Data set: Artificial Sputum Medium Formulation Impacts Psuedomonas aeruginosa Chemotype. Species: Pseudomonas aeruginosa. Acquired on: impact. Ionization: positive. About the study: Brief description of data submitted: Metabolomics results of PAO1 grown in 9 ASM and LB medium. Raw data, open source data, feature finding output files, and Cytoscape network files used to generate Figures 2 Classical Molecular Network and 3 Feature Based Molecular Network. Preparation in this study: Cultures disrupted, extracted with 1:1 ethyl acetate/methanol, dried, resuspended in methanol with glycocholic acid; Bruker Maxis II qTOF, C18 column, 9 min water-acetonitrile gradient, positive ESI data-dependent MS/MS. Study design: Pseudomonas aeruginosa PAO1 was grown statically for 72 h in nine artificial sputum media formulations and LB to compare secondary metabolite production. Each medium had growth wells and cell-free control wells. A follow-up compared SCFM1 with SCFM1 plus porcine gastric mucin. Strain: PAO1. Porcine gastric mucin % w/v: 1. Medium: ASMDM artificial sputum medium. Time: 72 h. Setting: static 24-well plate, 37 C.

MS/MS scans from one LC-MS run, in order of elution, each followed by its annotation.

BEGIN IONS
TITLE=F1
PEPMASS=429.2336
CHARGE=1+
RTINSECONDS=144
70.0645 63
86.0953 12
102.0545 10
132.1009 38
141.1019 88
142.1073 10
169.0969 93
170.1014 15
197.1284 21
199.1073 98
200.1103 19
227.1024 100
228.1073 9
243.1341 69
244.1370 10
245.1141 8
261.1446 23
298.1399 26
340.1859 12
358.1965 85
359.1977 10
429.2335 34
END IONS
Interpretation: Ion C19H33N4O7+, likely [M+H]+ of C19H32N4O7; structure open. Class: Polypeptides.
Peak assignments: 70.0645 = C4H8N+; 102.0545 = C4H8NO2+; 132.1009 = C6H14NO2+; 141.1019 = C7H13N2O+; 169.0969 = C8H13N2O2+; 197.1284 = C10H17N2O2+; 199.1073 = C9H15N2O3+; 227.1024 = C10H15N2O4+; 243.1341 = C11H19N2O4+; 261.1446 = C11H21N2O5+; 298.1399 = C13H20N3O5+; 340.1859 = C16H26N3O5+; 358.1965 = C16H28N3O6+; 429.2335 = precursor
Chance of each structure for C19H32N4O7 [M+H]+: CC(C)CC(NC(=O)C(CCC(=O)O)NC(=O)C1CCCN1C(=O)C(C)N)C(=O)O (in silico): 10%; CCC(C)C(NC(=O)C(CCC(=O)O)NC(=O)C1CCCN1C(=O)C(C)N)C(=O)O (in silico): 6%; not listed: 84%

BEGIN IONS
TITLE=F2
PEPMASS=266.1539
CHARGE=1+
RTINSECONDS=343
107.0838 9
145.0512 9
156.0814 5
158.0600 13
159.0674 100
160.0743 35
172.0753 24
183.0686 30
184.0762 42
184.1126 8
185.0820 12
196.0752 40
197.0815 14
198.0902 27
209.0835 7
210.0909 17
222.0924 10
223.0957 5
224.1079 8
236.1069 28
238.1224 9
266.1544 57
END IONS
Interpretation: Formula only (level 4): C18H19NO, [M+H]+.
Peak assignments: 156.0814 = C11H10N+; 158.0600 = C10H8NO+; 159.0674 = C10H9NO+•; 172.0753 = C11H10NO+; 184.0762 = C12H10NO+; 184.1126 = C13H14N+; 196.0752 = C13H10NO+; 198.0902 = C13H12NO+; 210.0909 = C14H12NO+; 236.1069 = C16H14NO+; 238.1224 = C16H16NO+; 266.1544 = precursor

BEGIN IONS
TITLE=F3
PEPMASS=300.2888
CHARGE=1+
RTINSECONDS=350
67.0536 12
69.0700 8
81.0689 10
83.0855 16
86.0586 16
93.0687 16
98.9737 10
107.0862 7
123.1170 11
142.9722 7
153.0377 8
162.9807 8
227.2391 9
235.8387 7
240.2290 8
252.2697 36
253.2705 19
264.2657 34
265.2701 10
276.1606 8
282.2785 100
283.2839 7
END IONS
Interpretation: Composition C18H38NO2+; not identified further.
Peak assignments: 67.0536 = C5H7+; 69.0700 = C5H9+; 81.0689 = C6H9+; 83.0855 = C6H11+; 107.0862 = C8H11+; 123.1170 = C9H15+; 282.2785 = C18H36NO+

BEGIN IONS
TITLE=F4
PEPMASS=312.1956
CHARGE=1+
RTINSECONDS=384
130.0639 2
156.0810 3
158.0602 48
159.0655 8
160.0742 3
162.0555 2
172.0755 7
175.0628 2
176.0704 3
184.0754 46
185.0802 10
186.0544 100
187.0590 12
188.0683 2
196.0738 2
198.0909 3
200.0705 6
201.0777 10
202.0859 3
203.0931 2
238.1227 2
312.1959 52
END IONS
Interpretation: C20H26NO2+ fits the precursor and fragments; [M+H]+ of C20H25NO2. Structure not assigned.
Peak assignments: 158.0602 = C10H8NO+; 172.0755 = C11H10NO+; 184.0754 = C12H10NO+; 186.0544 = C11H8NO2+; 200.0705 = C12H10NO2+; 312.1959 = precursor

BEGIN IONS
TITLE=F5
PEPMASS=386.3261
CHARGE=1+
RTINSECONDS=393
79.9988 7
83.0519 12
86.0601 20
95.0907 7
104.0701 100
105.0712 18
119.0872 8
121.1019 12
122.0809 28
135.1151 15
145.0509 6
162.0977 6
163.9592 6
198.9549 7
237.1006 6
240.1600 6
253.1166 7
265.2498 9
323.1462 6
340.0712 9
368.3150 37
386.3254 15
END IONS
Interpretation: Composition C22H44NO4+; not identified further.
Peak assignments: 86.0601 = C4H8NO+; 104.0701 = C4H10NO2+; 121.1019 = C9H13+; 122.0809 = C4H12NO3+; 368.3150 = C22H42NO3+; 386.3254 = precursor

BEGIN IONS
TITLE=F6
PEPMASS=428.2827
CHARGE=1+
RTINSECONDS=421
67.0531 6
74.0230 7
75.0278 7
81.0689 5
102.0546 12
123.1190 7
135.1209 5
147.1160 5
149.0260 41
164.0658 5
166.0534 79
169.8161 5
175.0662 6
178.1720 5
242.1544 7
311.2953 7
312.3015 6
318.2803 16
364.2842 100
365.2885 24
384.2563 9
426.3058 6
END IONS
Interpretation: Ion C23H42NO4S+, likely [M+H]+ of C23H41NO4S; structure open. Class: Carboxylic acids and derivatives.
Peak assignments: 74.0230 = C2H4NO2+; 81.0689 = C6H9+; 102.0546 = C4H8NO2+; 147.1160 = C11H15+; 149.0260 = C5H9O3S+; 166.0534 = C5H12NO3S+; 311.2953 = C20H39O2+; 364.2842 = C22H38NO3+; 384.2563 = C21H38NO3S+

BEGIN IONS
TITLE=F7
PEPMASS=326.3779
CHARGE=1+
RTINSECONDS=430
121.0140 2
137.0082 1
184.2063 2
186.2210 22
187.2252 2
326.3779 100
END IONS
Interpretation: Composition C22H48N+; not identified further. Class: Organonitrogen compounds.
Peak assignments: 184.2063 = C12H26N+; 186.2210 = C12H28N+; 326.3779 = precursor

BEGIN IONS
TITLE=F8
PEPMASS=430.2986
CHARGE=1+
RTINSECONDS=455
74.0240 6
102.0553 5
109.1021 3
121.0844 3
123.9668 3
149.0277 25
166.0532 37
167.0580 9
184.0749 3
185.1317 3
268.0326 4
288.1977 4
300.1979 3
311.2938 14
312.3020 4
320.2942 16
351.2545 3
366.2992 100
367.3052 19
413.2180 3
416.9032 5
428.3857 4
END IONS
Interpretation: Ion C23H44NO4S+, likely [M+H]+ of C23H43NO4S; structure open. Class: Carboxylic acids and derivatives.
Peak assignments: 74.0240 = C2H4NO2+; 102.0553 = C4H8NO2+; 166.0532 = C5H12NO3S+; 288.1977 = C15H30NO2S+; 311.2938 = C20H39O2+; 320.2942 = C21H38NO+; 366.2992 = C22H40NO3+

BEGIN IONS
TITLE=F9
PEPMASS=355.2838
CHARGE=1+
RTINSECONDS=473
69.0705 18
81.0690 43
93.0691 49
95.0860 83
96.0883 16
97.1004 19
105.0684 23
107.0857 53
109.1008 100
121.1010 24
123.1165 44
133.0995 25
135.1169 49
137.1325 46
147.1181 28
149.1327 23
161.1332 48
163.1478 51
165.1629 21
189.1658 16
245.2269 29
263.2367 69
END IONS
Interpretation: Ion C21H39O4+, likely [M+H]+ of C21H38O4; structure open. Class: Fatty Acyls.
Peak assignments: 69.0705 = C5H9+; 81.0690 = C6H9+; 93.0691 = C7H9+; 95.0860 = C7H11+; 97.1004 = C7H13+; 107.0857 = C8H11+; 109.1008 = C8H13+; 121.1010 = C9H13+; 123.1165 = C9H15+; 135.1169 = C10H15+; 137.1325 = C10H17+; 149.1327 = C11H17+; 161.1332 = C12H17+; 163.1478 = C12H19+; 165.1629 = C12H21+; 245.2269 = C18H29+; 263.2367 = C18H31O+

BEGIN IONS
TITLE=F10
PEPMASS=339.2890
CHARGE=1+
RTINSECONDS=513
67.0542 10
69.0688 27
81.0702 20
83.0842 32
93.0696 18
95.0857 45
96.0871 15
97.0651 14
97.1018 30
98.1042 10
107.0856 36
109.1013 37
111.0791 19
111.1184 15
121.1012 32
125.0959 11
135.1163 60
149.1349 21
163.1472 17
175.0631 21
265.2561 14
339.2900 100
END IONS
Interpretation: Composition C21H39O3+; not identified further.
Peak assignments: 67.0542 = C5H7+; 69.0688 = C5H9+; 81.0702 = C6H9+; 93.0696 = C7H9+; 95.0857 = C7H11+; 97.0651 = C6H9O+; 97.1018 = C7H13+; 107.0856 = C8H11+; 109.1013 = C8H13+; 121.1012 = C9H13+; 125.0959 = C8H13O+; 135.1163 = C10H15+; 163.1472 = C12H19+; 339.2900 = precursor

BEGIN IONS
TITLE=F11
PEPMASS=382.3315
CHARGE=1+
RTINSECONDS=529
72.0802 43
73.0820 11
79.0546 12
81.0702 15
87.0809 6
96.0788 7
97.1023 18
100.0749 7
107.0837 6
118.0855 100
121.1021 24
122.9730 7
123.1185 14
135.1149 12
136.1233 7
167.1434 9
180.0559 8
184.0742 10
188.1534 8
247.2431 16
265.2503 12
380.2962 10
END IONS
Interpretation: Ion C23H44NO3+, likely [M+H]+ of C23H43NO3; structure open. Class: Carboxylic acids and derivatives.
Peak assignments: 72.0802 = C4H10N+; 79.0546 = C6H7+; 81.0702 = C6H9+; 87.0809 = C5H11O+; 100.0749 = C5H10NO+; 118.0855 = C5H12NO2+; 167.1434 = C11H19O+

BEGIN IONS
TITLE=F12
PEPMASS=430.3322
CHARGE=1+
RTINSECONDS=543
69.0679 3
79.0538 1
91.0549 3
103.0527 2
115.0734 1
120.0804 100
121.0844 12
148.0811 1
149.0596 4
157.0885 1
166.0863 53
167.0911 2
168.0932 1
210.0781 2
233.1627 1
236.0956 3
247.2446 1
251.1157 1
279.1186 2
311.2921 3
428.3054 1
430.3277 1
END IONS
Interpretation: Ion C27H44NO3+, likely [M+H]+ of C27H43NO3; structure open. Class: Carboxylic acids and derivatives.
Peak assignments: 120.0804 = C8H10N+; 166.0863 = C9H12NO2+; 430.3277 = precursor

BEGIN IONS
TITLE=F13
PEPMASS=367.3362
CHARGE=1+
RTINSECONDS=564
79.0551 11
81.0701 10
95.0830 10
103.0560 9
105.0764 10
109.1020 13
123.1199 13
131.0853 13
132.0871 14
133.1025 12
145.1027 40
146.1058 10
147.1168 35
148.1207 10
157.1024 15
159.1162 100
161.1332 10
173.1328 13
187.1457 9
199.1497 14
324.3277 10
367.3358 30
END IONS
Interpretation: Composition C27H43+; not identified further. Class: Steroids and steroid derivatives.
Peak assignments: 81.0701 = C6H9+; 109.1020 = C8H13+; 131.0853 = C10H11+; 147.1168 = C11H15+; 159.1162 = C12H15+; 161.1332 = C12H17+; 173.1328 = C13H17+; 367.3358 = precursor
Chance of each structure: 20S-Hydroxycholesterol, CC(C)CCCC(C)(O)C1CCC2C3CC=C4CC(O)CCC4(C)C3CCC21C as [M+H-2H2O]+: 7%; CC(C)CCCC(C)C1CCC2C3C=CC4=CC=CCC4(C)C3CCC12C as [M+H]+: 5%; 7alpha-Hydroxycholesterol, CC(C)CCCC(C)C1CCC2C3C(O)C=C4CC(O)CCC4(C)C3CCC12C as [M+H-2H2O]+: 4%; not listed: 84%

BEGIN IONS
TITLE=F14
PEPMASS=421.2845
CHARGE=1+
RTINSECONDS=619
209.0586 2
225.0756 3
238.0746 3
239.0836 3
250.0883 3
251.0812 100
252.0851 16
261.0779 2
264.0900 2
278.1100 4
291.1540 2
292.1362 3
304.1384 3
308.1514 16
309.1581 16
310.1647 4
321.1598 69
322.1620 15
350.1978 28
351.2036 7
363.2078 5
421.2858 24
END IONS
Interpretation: Ion C27H37N2O2+, likely [M+H]+ of C27H36N2O2; structure open. Class: Anthracenes.
Peak assignments: 251.0812 = C15H11N2O2+; 308.1514 = C19H20N2O2+•; 309.1581 = C19H21N2O2+; 321.1598 = C20H21N2O2+; 350.1978 = C22H26N2O2+•; 363.2078 = C23H27N2O2+; 421.2858 = precursor
Chance of each structure for C27H36N2O2 [M+H]+: 1-(2-ethylhexylamino)-4-(pentylamino)anthracene-9,10-dione, CCCCCNc1ccc(NCC(CC)CCCC)c2c1C(=O)c1ccccc1C2=O: 10%; CCCCCCCCNc1ccc(NCCCCC)c2c1C(=O)c1ccccc1C2=O (in silico): 9%; CCCCC(CC)CNc1ccc(NCCC(C)C)c2c1C(=O)c1ccccc1C2=O: 9%; not listed: 72%
